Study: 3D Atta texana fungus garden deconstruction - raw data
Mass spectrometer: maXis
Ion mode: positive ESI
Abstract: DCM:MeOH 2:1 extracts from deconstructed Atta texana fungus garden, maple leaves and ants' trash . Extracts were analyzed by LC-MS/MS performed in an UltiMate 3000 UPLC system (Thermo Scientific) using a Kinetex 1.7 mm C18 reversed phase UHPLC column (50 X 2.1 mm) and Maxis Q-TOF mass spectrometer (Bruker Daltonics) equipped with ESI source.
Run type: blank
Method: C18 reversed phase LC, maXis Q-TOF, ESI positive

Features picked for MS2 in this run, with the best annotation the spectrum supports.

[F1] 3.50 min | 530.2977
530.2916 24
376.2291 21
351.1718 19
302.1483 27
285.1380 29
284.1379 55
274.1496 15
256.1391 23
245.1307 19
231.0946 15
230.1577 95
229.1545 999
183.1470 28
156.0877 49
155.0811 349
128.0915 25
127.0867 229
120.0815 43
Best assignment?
The ion is C27H40N5O6+. Likely class: Polypeptides.
Peak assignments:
- m/z 120.0815 C8H10N+
- m/z 127.0867 C6H11N2O+
- m/z 155.0811 C7H11N2O2+
- m/z 156.0877 C5H10N5O+
- m/z 229.1545 C11H21N2O3+
- m/z 284.1379 C16H18N3O2+
- m/z 530.2916 C27H40N5O6+ (precursor)

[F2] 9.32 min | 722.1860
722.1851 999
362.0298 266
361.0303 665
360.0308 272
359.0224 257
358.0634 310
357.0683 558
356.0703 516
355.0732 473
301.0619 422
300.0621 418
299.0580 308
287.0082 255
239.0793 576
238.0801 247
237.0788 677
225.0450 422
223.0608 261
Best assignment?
Precursor ion composition C20H41N3O23P+; no structure assigned.
Peak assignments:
- m/z 223.0608 C11H11O5+
- m/z 239.0793 C7H16N2O5P+
- m/z 357.0683 C10H18N2O10P+
- m/z 358.0634 C9H17N3O10P+
- m/z 722.1851 C20H41N3O23P+ (precursor)

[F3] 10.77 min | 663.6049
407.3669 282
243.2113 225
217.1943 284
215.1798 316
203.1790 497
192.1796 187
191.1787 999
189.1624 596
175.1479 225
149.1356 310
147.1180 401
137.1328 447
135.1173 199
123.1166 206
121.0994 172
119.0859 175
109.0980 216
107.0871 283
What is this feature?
The ion is C46H79O2+.
Peak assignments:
- m/z 119.0859 C9H11+
- m/z 123.1166 C9H15+
- m/z 135.1173 C10H15+
- m/z 137.1328 C10H17+
- m/z 175.1479 C13H19+
- m/z 191.1787 C14H23+
- m/z 203.1790 C15H23+
- m/z 215.1798 C16H23+
- m/z 217.1943 C16H25+
- m/z 243.2113 C18H27+
- m/z 407.3669 C30H47+

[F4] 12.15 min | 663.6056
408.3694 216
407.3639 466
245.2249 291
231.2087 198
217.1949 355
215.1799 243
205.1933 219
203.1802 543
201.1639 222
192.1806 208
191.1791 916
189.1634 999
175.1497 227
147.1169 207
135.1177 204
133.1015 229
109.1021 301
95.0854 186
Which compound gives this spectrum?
The ion is C46H79O2+.
Peak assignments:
- m/z 95.0854 C7H11+
- m/z 133.1015 C10H13+
- m/z 147.1169 C11H15+
- m/z 189.1634 C14H21+
- m/z 191.1791 C14H23+
- m/z 201.1639 C15H21+
- m/z 203.1802 C15H23+
- m/z 215.1799 C16H23+
- m/z 217.1949 C16H25+
- m/z 245.2249 C18H29+
